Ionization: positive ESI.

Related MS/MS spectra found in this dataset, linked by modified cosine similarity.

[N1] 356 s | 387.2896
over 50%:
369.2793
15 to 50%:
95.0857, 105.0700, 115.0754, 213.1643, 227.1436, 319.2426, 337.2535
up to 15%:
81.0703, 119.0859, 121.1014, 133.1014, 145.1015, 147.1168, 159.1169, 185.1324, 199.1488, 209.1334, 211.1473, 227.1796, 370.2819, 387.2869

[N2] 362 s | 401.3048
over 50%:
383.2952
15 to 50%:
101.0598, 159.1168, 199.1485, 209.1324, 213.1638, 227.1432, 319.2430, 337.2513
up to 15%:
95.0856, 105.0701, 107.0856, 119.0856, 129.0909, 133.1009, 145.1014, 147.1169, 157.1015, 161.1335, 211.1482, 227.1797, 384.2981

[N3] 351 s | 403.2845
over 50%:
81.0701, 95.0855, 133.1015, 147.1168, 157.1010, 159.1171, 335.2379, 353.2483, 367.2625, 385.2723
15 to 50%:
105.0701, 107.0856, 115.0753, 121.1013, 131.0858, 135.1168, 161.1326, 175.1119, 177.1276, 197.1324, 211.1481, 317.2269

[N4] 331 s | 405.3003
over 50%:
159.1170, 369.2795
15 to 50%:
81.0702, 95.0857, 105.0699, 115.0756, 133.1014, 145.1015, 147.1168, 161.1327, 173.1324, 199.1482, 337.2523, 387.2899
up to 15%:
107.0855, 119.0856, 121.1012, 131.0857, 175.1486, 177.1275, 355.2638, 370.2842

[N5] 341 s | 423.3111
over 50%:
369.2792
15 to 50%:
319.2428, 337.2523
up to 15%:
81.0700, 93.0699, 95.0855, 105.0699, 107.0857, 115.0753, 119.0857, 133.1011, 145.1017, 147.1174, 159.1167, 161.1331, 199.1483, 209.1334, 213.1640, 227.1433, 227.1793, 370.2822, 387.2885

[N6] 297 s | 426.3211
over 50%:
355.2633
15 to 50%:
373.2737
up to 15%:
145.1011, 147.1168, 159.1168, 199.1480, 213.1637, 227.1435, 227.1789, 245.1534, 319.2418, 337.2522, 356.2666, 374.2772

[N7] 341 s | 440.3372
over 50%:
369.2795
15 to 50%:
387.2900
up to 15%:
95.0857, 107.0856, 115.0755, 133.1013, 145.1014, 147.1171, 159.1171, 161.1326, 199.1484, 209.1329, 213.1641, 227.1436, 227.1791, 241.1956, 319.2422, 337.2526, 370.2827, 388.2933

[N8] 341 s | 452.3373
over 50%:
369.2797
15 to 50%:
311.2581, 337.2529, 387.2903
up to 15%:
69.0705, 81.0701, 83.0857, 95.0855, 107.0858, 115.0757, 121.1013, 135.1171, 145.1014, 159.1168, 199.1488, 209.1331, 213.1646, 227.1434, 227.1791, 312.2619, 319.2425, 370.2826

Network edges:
N5 - N1: 36.0214 (+H4O2)
N2 - N1: 14.0152 (+CH2)
N8 - N1: 65.0477 (+CH7NO2)
N7 - N5: 17.0262 (+H3N)
N5 - N4: 18.0108 (+H2O)
N7 - N6: 14.0161 (+CH2)
N4 - N3: 2.0158 (+H2)

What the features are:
N1: Best structure, with high confidence: Cholic Acid, Methyl Ester, COC(=O)CCC(C)C1CCC2C3C(O)CC4CC(O)CCC4(C)C3CC(O)C12C (C25H42O5, [M+H-2H2O]+). Likely class: Steroids and steroid derivatives.
N5: Fragments: 369.2792 C25H37O2+, 337.2523 C24H33O+. Neutral formula C25H42O5 ([M+H]+); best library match Cholic Acid, Methyl Ester, SMILES COC(=O)CCC(C)C1CCC2C3C(O)CC4CC(O)CCC4(C)C3CC(O)C12C.
N2: Main product ions: 383.2952 C26H39O2+, 319.2430 C24H31+, 227.1432 C16H19O+. Composition C26H41O3+; not identified further. Estimated probability 1.00.
N8: Tentative composition C26H46NO5+. Likely class: Steroids and steroid derivatives.
N7: Level 3: C25H42O5 | [M+NH4]+ | Cholic Acid, Methyl Ester or isomer | COC(=O)CCC(C)C1CCC2C3C(O)CC4CC(O)CCC4(C)C3CC(O)C12C
N4: Fragments: 369.2795 C25H37O2+, 159.1170 C12H15+. Composition C25H41O4+; not identified further. Likely class: Steroids and steroid derivatives. Estimated probability 1.00.
N6: Fragments: 373.2737 C24H37O3+, 355.2633 C24H35O2+. C24H40O5, seen as [M+NH4]+. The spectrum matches cholic acid, CC(CCC(=O)O)C1CCC2C3C(O)CC4CC(O)CCC4(C)C3CC(O)C12C (MSI level 2).
N3: C25H38O4, [M+H]+: COC(=O)CCC(C)C1CCC2C3CC(=O)C4CC(=O)CCC4(C)C3CCC12C or an isomer (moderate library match).
